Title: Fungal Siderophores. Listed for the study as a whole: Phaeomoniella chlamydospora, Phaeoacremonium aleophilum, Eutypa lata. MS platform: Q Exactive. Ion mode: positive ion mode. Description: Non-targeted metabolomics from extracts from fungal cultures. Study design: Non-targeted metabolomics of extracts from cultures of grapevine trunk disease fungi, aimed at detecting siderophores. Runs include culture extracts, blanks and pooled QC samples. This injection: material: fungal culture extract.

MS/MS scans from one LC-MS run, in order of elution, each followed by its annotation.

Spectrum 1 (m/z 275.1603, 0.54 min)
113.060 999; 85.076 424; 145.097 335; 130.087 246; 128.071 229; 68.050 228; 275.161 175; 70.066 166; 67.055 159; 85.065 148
C12H23N2O5+; most likely C12H22N2O5 as [M+H]+. No structure assigned. Likely class: Carboxylic acids and derivatives. Estimated probability 0.98.
Peak assignments: 67.055 = C5H7+; 68.050 = C4H6N+; 70.066 = C4H8N+; 85.065 = C5H9O+; 85.076 = C4H9N2+; 113.060 = C6H9O2+; 128.071 = C6H10NO2+; 130.087 = C6H12NO2+; 145.097 = C6H13N2O2+; 275.161 = C12H23N2O5+ (precursor)
Structure candidates for C12H22N2O5 [M+H]+, most likely first: COC(=O)C(N)CCCN(O)C(=O)C=C(C)CCO (in silico) 19%; not listed 81%

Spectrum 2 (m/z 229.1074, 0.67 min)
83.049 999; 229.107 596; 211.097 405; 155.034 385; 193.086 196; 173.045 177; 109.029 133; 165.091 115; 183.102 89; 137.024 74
C11H17O5+; most likely C11H16O5 as [M+H]+. No structure assigned. Estimated probability 1.00.
Peak assignments: 83.049 = C5H7O+; 109.029 = C6H5O2+; 155.034 = C7H7O4+; 165.091 = C10H13O2+; 173.045 = C7H9O5+; 183.102 = C10H15O3+; 193.086 = C11H13O3+; 211.097 = C11H15O4+; 229.107 = C11H17O5+ (precursor)
Structure candidates for C11H16O5 [M+H]+, most likely first: CC1(C)CC(=O)C2=C(CC(O)C(O)C2O)O1 (in silico) 9%; CC1(C)CC(=O)C2=C(O1)C(O)C(O)C(O)C2 (in silico) 3%; not listed 88%

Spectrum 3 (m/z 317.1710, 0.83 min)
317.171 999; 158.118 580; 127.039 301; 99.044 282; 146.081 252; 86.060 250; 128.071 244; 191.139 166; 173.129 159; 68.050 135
C14H25N2O6+; most likely C14H24N2O6 as [M+H]+. No structure assigned. Likely class: Carboxylic acids and derivatives. Estimated probability 0.96.
Peak assignments: 68.050 = C4H6N+; 86.060 = C4H8NO+; 99.044 = C5H7O2+; 127.039 = C6H7O3+; 128.071 = C6H10NO2+; 146.081 = C6H12NO3+; 158.118 = C8H16NO2+; 173.129 = C8H17N2O2+; 191.139 = C8H19N2O3+; 317.171 = C14H25N2O6+ (precursor)

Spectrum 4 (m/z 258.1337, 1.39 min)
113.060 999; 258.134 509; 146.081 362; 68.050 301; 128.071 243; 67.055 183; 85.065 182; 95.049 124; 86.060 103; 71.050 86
Ion formula C12H20NO5+; adduct and structure open. Estimated probability 0.98.
Peak assignments: 67.055 = C5H7+; 68.050 = C4H6N+; 71.050 = C4H7O+; 85.065 = C5H9O+; 86.060 = C4H8NO+; 95.049 = C6H7O+; 113.060 = C6H9O2+; 128.071 = C6H10NO2+; 146.081 = C6H12NO3+; 258.134 = C12H20NO5+ (precursor)

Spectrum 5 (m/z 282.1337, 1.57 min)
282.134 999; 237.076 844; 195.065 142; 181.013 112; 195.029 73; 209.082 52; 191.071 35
Ion formula C14H20NO5+; adduct and structure open. Estimated probability 0.99.
Peak assignments: 181.013 = C8H5O5+; 191.071 = C11H11O3+; 195.029 = C9H7O5+; 195.065 = C10H11O4+; 209.082 = C11H13O4+; 237.076 = C12H13O5+; 282.134 = C14H20NO5+ (precursor)

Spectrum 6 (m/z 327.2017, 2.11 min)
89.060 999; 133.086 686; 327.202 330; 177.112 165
Ion formula C14H31O8+; adduct and structure open. Likely class: Organooxygen compounds. Estimated probability 1.00.
Peak assignments: 89.060 = C4H9O2+; 133.086 = C6H13O3+; 177.112 = C8H17O4+; 327.202 = C14H31O8+ (precursor)

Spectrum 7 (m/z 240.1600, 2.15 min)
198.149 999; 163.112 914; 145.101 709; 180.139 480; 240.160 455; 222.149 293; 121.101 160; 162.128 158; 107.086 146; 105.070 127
C13H22NO3+; most likely C13H21NO3 as [M+H]+. No structure assigned. Estimated probability 0.84.
Peak assignments: 105.070 = C8H9+; 107.086 = C8H11+; 121.101 = C9H13+; 145.101 = C11H13+; 162.128 = C11H16N+; 163.112 = C11H15O+; 180.139 = C11H18NO+; 198.149 = C11H20NO2+; 222.149 = C13H20NO2+; 240.160 = C13H22NO3+ (precursor)
Structure candidates for C13H21NO3 [M+H]+, most likely first: 3-acetamidoundeca-5,7-dienoic acid, CCCC=CC=CCC(CC(=O)O)NC(C)=O 11%; not listed 89%

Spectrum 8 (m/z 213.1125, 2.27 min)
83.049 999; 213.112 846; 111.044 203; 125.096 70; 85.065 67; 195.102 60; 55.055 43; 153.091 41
C11H17O4+; most likely C11H16O4 as [M+H]+. No structure assigned. Estimated probability 0.76.
Peak assignments: 55.055 = C4H7+; 83.049 = C5H7O+; 85.065 = C5H9O+; 111.044 = C6H7O2+; 125.096 = C8H13O+; 153.091 = C9H13O2+; 195.102 = C11H15O3+; 213.112 = C11H17O4+ (precursor)
Structure candidates for C11H16O4 [M+H]+, most likely first: CC(C)=CC(=O)C1CC(O)C2OC2C1O 24%; not listed 76%

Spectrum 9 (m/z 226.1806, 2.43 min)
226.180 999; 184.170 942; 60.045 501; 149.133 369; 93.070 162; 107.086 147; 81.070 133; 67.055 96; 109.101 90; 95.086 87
Ion formula C13H24NO2+; adduct and structure open. Estimated probability 1.00.
Peak assignments: 60.045 = C2H6NO+; 67.055 = C5H7+; 81.070 = C6H9+; 93.070 = C7H9+; 95.086 = C7H11+; 107.086 = C8H11+; 109.101 = C8H13+; 149.133 = C11H17+; 184.170 = C11H22NO+; 226.180 = C13H24NO2+ (precursor)

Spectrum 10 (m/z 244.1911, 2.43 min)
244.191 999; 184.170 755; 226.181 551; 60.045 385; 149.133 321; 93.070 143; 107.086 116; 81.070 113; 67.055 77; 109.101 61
Ion formula C13H26NO3+; adduct and structure open. Estimated probability 0.99.
Peak assignments: 60.045 = C2H6NO+; 67.055 = C5H7+; 81.070 = C6H9+; 93.070 = C7H9+; 107.086 = C8H11+; 109.101 = C8H13+; 149.133 = C11H17+; 184.170 = C11H22NO+; 226.181 = C13H24NO2+; 244.191 = C13H26NO3+ (precursor)

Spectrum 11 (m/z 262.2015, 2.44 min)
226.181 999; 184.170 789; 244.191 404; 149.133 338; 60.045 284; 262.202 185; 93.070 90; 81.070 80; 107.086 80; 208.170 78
C13H28NO4+; most likely C13H27NO4 as [M+H]+. No structure assigned. Estimated probability 0.97.
Peak assignments: 60.045 = C2H6NO+; 81.070 = C6H9+; 93.070 = C7H9+; 107.086 = C8H11+; 149.133 = C11H17+; 184.170 = C11H22NO+; 208.170 = C13H22NO+; 226.181 = C13H24NO2+; 244.191 = C13H26NO3+; 262.202 = C13H28NO4+ (precursor)

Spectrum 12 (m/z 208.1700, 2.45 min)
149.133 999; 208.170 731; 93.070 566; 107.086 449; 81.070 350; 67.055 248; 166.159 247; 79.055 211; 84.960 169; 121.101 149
Ion formula C13H22NO+; adduct and structure open. Estimated probability 0.98.
Peak assignments: 67.055 = C5H7+; 79.055 = C6H7+; 81.070 = C6H9+; 93.070 = C7H9+; 107.086 = C8H11+; 121.101 = C9H13+; 149.133 = C11H17+; 166.159 = C11H20N+; 208.170 = C13H22NO+ (precursor)

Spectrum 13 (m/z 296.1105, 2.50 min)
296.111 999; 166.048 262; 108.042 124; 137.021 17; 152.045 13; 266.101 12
Ion formula C12H19NNaO6+; adduct and structure open. Another ion of the same compound would help confirm this. Estimated probability 0.95.
Peak assignments: 108.042 = C4H7NNaO+; 137.021 = C5H6NaO3+; 166.048 = C6H9NNaO3+; 266.101 = C11H17NNaO5+; 296.111 = C12H19NNaO6+ (precursor)

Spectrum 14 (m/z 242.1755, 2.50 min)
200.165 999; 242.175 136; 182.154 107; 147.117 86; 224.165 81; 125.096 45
C13H24NO3+; most likely C13H23NO3 as [M+H]+. No structure assigned. Estimated probability 0.87.
Peak assignments: 125.096 = C8H13O+; 147.117 = C11H15+; 182.154 = C11H20NO+; 200.165 = C11H22NO2+; 224.165 = C13H22NO2+; 242.175 = C13H24NO3+ (precursor)

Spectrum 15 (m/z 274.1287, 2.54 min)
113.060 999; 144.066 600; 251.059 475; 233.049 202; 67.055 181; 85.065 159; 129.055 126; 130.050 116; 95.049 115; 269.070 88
Ion formula C12H20NO6+; adduct and structure open. Estimated probability 0.97.
Peak assignments: 67.055 = C5H7+; 85.065 = C5H9O+; 95.049 = C6H7O+; 113.060 = C6H9O2+; 129.055 = C6H9O3+; 130.050 = C5H8NO3+; 144.066 = C6H10NO3+

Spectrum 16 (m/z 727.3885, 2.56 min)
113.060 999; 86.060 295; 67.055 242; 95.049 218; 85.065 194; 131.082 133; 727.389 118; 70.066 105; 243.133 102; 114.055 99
[M+H]+ of desferricoprogen B (C33H54N6O12); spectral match. CC(=CC(=O)N(O)CCCC(N)C(=O)OCCC(C)=CC(=O)N(O)CCCC1NC(=O)C(CCCN(O)C(=O)C=C(C)CCO)NC1=O)CCO.
Peak assignments: 67.055 = C5H7+; 70.066 = C4H8N+; 85.065 = C5H9O+ (piece *C=C(C)CCO); 86.060 = C4H8NO+; 95.049 = C6H7O+; 113.060 = C6H9O2+ (piece *C(=O)C=C(C)CCO); 114.055 = C5H8NO2+; 131.082 = C5H11N2O2+; 727.389 = C33H55N6O12+ (precursor)

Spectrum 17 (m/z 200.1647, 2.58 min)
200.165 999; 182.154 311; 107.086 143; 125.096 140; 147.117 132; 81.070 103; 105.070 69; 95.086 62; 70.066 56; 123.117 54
Level 3: related to the [M+H]+ ion of a known compound, CCCC(C)CC(CN)CC(=O)O, with +C (+12.0000 Da). Ion C11H22NO2+, neutral C11H21NO2. Treat the relationship as a lead only.
Peak assignments: 81.070 = C6H9+; 95.086 = C7H11+; 105.070 = C8H9+; 107.086 = C8H11+; 123.117 = C9H15+; 147.117 = C11H15+; 182.154 = C11H20NO+; 200.165 = C11H22NO2+ (precursor)

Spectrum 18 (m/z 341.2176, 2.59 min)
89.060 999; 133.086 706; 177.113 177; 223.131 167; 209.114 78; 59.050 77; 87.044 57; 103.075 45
Ion formula C15H33O8+; adduct and structure open. Likely class: Organooxygen compounds. Estimated probability 0.99.
Peak assignments: 59.050 = C3H7O+; 87.044 = C4H7O2+; 89.060 = C4H9O2+; 103.075 = C5H11O2+; 133.086 = C6H13O3+; 177.113 = C8H17O4+; 223.131 = C13H19O3+

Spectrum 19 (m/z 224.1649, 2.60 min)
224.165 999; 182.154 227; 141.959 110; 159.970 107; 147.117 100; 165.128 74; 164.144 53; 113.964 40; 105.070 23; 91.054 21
Ion formula C13H22NO2+; adduct and structure open. Estimated probability 0.97.
Peak assignments: 91.054 = C7H7+; 105.070 = C8H9+; 147.117 = C11H15+; 164.144 = C11H18N+; 165.128 = C11H17O+; 182.154 = C11H20NO+; 224.165 = C13H22NO2+ (precursor)

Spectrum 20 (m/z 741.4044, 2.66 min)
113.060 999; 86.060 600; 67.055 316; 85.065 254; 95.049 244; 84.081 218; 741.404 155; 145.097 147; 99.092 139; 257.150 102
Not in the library, but it fragments like desferricoprogen B (CC(=CC(=O)N(O)CCCC(N)C(=O)OCCC(C)=CC(=O)N(O)CCCC1NC(=O)C(CCCN(O)C(=O)C=C(C)CCO)NC1=O)CCO) offset by +14.0157 = +CH2. Likely C34H56N6O12, observed as [M+H]+. Likely change: one more CH2 (methylated form or homolog).
Peak assignments: 67.055 = C5H7+; 84.081 = C5H10N+; 85.065 = C5H9O+; 86.060 = C4H8NO+; 95.049 = C6H7O+; 99.092 = C5H11N2+; 113.060 = C6H9O2+; 145.097 = C6H13N2O2+; 741.404 = C34H57N6O12+ (precursor)

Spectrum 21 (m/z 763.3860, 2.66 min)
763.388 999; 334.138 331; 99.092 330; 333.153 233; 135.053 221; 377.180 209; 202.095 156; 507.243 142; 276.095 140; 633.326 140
C34H56N6NaO12+; most likely C34H56N6O12 as [M+Na]+. No structure assigned. Another ion of the same compound would help confirm this. Estimated probability 0.91.
Peak assignments: 99.092 = C5H11N2+; 135.053 = C5H8N2NaO+; 763.388 = C34H56N6NaO12+ (precursor)

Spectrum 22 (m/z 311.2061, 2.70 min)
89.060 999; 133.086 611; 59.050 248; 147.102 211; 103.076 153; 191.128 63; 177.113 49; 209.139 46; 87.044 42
C14H31O7+; most likely C14H30O7 as [M+H]+. No structure assigned. Likely class: Organooxygen compounds. Estimated probability 0.99.
Peak assignments: 59.050 = C3H7O+; 87.044 = C4H7O2+; 89.060 = C4H9O2+; 103.076 = C5H11O2+; 133.086 = C6H13O3+; 147.102 = C7H15O3+; 177.113 = C8H17O4+; 191.128 = C9H19O4+; 209.139 = C9H21O5+
Structure candidates for C14H30O7 [M+H]+, most likely first: CC(O)COC(C)COCCOCCOCCOCCO (in silico) 8%; CC(CO)OCC(C)OCCOCCOCCOCCO (in silico) 7%; CC(O)COCCOCCOCCOCCOCC(C)O (in silico) 3%; not listed 82%

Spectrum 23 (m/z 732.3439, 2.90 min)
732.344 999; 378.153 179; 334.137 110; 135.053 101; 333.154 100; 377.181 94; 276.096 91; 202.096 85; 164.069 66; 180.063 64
Ion formula C33H51N5NaO12+; adduct and structure open. Another ion of the same compound would help confirm this. Estimated probability 0.91.
Peak assignments: 135.053 = C5H8N2NaO+; 180.063 = C7H11NNaO3+; 732.344 = C33H51N5NaO12+ (precursor)

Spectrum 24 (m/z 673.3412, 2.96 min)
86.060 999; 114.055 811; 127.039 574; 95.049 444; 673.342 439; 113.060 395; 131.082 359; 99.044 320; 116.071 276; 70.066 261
C29H49N6O12+; most likely C29H48N6O12 as [M+H]+. No structure assigned. Likely class: Carboxylic acids and derivatives. Estimated probability 0.98.
Peak assignments: 70.066 = C4H8N+; 86.060 = C4H8NO+; 95.049 = C6H7O+; 99.044 = C5H7O2+; 113.060 = C6H9O2+; 114.055 = C5H8NO2+; 116.071 = C5H10NO2+; 127.039 = C6H7O3+; 131.082 = C5H11N2O2+; 673.342 = C29H49N6O12+ (precursor)

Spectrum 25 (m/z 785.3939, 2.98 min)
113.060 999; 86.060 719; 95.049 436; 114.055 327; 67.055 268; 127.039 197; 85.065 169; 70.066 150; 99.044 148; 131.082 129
Ion formula C35H57N6O14+; adduct and structure open. Likely class: Carboxylic acids and derivatives. Estimated probability 0.99.
Peak assignments: 67.055 = C5H7+; 70.066 = C4H8N+; 85.065 = C5H9O+; 86.060 = C4H8NO+; 95.049 = C6H7O+; 99.044 = C5H7O2+; 113.060 = C6H9O2+; 114.055 = C5H8NO2+; 127.039 = C6H7O3+; 131.082 = C5H11N2O2+

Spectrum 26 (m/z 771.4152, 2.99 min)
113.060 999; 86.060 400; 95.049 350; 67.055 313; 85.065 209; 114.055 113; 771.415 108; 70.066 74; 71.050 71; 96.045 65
Ion formula C35H59N6O13+; adduct and structure open. Likely class: Carboxylic acids and derivatives. Estimated probability 0.99.
Peak assignments: 67.055 = C5H7+; 70.066 = C4H8N+; 71.050 = C4H7O+; 85.065 = C5H9O+; 86.060 = C4H8NO+; 95.049 = C6H7O+; 96.045 = C5H6NO+; 113.060 = C6H9O2+; 114.055 = C5H8NO2+; 771.415 = C35H59N6O13+ (precursor)

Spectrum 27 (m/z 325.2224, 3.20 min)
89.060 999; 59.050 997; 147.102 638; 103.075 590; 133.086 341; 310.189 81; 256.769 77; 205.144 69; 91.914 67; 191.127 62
C15H33O7+; most likely C15H32O7 as [M+H]+. No structure assigned. Estimated probability 0.98.
Peak assignments: 59.050 = C3H7O+; 89.060 = C4H9O2+; 103.075 = C5H11O2+; 133.086 = C6H13O3+; 147.102 = C7H15O3+; 191.127 = C9H19O4+; 205.144 = C10H21O4+
Structure candidates for C15H32O7 [M+H]+, most likely first: OCCCOCCCOCCCOCCOCCOCCO (in silico) 6%; CCOCCOCCOCCOCCOCCOCCOC 5%; COCCOCCCOCCOCCOCCOCCOC (in silico) 3%; not listed 86%

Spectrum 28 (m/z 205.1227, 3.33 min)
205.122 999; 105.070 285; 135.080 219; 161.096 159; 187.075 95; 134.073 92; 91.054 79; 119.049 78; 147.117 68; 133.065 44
Ion formula C13H17O2+; adduct and structure open. Estimated probability 1.00.
Peak assignments: 91.054 = C7H7+; 105.070 = C8H9+; 119.049 = C8H7O+; 133.065 = C9H9O+; 135.080 = C9H11O+; 147.117 = C11H15+; 161.096 = C11H13O+; 205.122 = C13H17O2+ (precursor)

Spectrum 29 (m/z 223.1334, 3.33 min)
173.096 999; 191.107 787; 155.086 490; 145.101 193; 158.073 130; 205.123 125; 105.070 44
Ion formula C13H19O3+; adduct and structure open. Estimated probability 1.00.
Peak assignments: 105.070 = C8H9+; 145.101 = C11H13+; 155.086 = C12H11+; 173.096 = C12H13O+; 191.107 = C12H15O2+; 205.123 = C13H17O2+

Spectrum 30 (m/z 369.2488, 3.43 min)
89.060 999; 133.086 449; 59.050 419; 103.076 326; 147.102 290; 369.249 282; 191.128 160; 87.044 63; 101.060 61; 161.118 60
C17H37O8+; most likely C17H36O8 as [M+H]+. No structure assigned. Likely class: Organooxygen compounds. Estimated probability 0.97.
Peak assignments: 59.050 = C3H7O+; 87.044 = C4H7O2+; 89.060 = C4H9O2+; 101.060 = C5H9O2+; 103.076 = C5H11O2+; 133.086 = C6H13O3+; 147.102 = C7H15O3+; 161.118 = C8H17O3+; 191.128 = C9H19O4+; 369.249 = C17H37O8+ (precursor)
